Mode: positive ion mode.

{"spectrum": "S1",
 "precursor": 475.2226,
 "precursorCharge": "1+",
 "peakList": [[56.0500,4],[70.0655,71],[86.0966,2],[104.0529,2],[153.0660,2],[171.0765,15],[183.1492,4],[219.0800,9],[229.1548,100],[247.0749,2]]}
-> Main product ions: 229.1548 C11H21N2O3+, 70.0655 C4H8N+. The ion is C20H35N4O7S+. (p = 1.00). It comes off at 5.0 min.

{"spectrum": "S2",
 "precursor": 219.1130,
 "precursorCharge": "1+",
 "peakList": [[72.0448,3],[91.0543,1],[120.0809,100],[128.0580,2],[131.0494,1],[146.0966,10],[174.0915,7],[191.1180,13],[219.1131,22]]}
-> Peaks explained: 191.1180 C11H15N2O+, 174.0915 C11H12NO+, 146.0966 C10H12N+, 120.0809 C8H10N+. The ion is C12H15N2O2+. Likely class: Carboxylic acids and derivatives. (p = 1.00). It comes off at 5.1 min.
Structure candidates for C12H14N2O2 [M+H]+, most likely first: Cyclo(L-Phe-Ala), CC1NC(=O)C(Cc2ccccc2)NC1=O, p=46%; other, p=54%

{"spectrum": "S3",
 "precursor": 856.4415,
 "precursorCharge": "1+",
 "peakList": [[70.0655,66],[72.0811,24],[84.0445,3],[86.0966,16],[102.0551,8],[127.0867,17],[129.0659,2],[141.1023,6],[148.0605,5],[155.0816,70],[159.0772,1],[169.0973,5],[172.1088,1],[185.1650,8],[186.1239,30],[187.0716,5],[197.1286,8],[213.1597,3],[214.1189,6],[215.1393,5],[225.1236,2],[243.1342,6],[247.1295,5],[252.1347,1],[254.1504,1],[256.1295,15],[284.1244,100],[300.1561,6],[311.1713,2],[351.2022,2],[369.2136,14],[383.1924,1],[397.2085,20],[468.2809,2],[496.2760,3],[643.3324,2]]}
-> Main product ions: 284.1244 C12H18N3O5+, 155.0816 C7H11N2O2+, 70.0655 C4H8N+. The ion is C37H62N9O14+. Likely class: Carboxylic acids and derivatives. (p = 0.98). It comes off at 5.0 min.

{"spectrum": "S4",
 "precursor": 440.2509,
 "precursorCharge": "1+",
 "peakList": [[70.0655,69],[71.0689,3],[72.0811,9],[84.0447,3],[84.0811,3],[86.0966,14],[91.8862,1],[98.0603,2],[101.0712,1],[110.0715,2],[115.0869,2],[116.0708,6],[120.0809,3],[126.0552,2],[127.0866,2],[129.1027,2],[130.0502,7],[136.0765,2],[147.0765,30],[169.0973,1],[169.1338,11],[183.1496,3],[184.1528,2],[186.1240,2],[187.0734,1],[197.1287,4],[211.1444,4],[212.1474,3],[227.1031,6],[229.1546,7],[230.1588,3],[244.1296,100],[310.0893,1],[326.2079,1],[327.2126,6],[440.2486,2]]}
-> Fragments: 244.1296 C10H18N3O4+, 147.0765 C5H11N2O3+, 70.0655 C4H8N+. C20H34N5O6+; most likely C20H33N5O6 as [M+H]+. No structure assigned. Likely class: Polypeptides. (p = 0.96). It comes off at 5.0 min.
Structure candidates for C20H33N5O6 [M+H]+, most likely first: CC(C)C(NC(=O)C1CCCN1)C(=O)N1CCCC1C(=O)NC(CCC(N)=O)C(=O)O (in silico), p=7%; CC(C)C(N)C(=O)N1CCCC1C(=O)N1CCCC1C(=O)NC(CCC(N)=O)C(=O)O (in silico), p=3%; other, p=90%

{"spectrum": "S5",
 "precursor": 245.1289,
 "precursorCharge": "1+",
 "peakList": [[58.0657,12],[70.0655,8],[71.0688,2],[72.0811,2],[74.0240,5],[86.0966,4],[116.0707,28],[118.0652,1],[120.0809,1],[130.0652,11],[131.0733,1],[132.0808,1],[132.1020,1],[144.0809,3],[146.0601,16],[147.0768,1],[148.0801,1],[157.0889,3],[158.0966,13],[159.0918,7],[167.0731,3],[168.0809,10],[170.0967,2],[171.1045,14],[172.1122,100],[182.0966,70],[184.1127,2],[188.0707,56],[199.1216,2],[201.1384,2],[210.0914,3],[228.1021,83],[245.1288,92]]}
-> Fragment formulas: 228.1021 C14H14NO2+, 182.0966 C13H12N+, 172.1122 C12H14N+. The ion is C14H17N2O2+. Likely class: Harmala alkaloids. (p = 1.00). It comes off at 4.9 min.

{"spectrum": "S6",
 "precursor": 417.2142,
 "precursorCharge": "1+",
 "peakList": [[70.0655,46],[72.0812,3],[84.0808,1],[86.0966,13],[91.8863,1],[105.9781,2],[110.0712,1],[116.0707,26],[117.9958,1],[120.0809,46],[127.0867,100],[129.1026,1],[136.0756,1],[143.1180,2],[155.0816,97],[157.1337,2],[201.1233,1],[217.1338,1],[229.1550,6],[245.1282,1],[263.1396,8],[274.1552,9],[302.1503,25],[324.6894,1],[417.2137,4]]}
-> Peaks explained: 302.1503 C16H20N3O3+, 155.0816 C7H11N2O2+, 127.0867 C6H11N2O+, 120.0809 C8H10N+, 116.0707 C5H10NO2+, 70.0655 C4H8N+. C21H29N4O5+; most likely C21H28N4O5 as [M+H]+. No structure assigned. Likely class: Polypeptides. (p = 1.00). It comes off at 4.9 min.
Structure candidates for C21H28N4O5 [M+H]+, most likely first: NCC(=O)N1CCCC1C(=O)NC(Cc1ccccc1)C(=O)N1CCCC1C(=O)O (in silico), p=21%; other, p=79%

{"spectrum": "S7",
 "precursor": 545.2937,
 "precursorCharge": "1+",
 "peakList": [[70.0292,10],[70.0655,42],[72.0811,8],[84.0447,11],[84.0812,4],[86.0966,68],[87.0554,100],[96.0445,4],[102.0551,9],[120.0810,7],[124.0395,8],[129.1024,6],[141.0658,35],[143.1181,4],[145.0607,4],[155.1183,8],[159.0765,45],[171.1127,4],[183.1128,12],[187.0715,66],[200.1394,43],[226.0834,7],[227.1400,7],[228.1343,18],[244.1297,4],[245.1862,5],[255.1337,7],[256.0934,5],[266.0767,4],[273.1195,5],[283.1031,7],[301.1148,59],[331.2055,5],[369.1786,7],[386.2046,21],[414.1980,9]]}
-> Fragment formulas: 301.1148 C11H17N4O6+, 200.1394 C9H18N3O2+, 187.0715 C7H11N2O4+, 159.0765 C6H11N2O3+, 87.0554 C3H7N2O+, 86.0966 C5H12N+. C23H41N6O9+; most likely C23H40N6O9 as [M+H]+. No structure assigned. Likely class: Carboxylic acids and derivatives. (p = 0.99). It comes off at 5.0 min.

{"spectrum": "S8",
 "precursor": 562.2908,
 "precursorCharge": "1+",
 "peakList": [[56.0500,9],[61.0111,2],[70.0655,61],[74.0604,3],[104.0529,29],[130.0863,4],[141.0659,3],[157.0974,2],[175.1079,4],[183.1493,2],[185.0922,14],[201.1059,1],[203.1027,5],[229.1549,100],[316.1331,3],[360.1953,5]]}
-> Main product ions: 229.1549 C11H21N2O3+, 203.1027 C8H15N2O4+, 185.0922 C8H13N2O3+, 104.0529 C4H10NS+, 70.0655 C4H8N+, 56.0500 C3H6N+. C24H44N5O8S+; most likely C24H43N5O8S as [M+H]+. No structure assigned. (p = 0.96). It comes off at 5.1 min.
Structure candidates for C24H43N5O8S [M+H]+, most likely first: CSCCC(NC(=O)C(NC(=O)C(N)C(C)O)C(C)O)C(=O)N1CCCC1C(=O)NC(CC(C)C)C(=O)O (in silico), p=7%; CCC(C)C(NC(=O)C1CCCN1C(=O)C(CCSC)NC(=O)C(NC(=O)C(N)C(C)O)C(C)O)C(=O)O (in silico), p=5%; other, p=88%

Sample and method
Source given for the study: 818|Bacteroides thetaiotaomicron
Mass spectrometer: Q Exactive
Preparation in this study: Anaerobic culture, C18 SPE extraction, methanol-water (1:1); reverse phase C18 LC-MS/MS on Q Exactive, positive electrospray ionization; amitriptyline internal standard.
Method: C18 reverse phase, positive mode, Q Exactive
Extract: C18 SPE, methanol-water (1:1)
Treatment: Cheese extract
Medium: PSB
Time: 72 h
Title: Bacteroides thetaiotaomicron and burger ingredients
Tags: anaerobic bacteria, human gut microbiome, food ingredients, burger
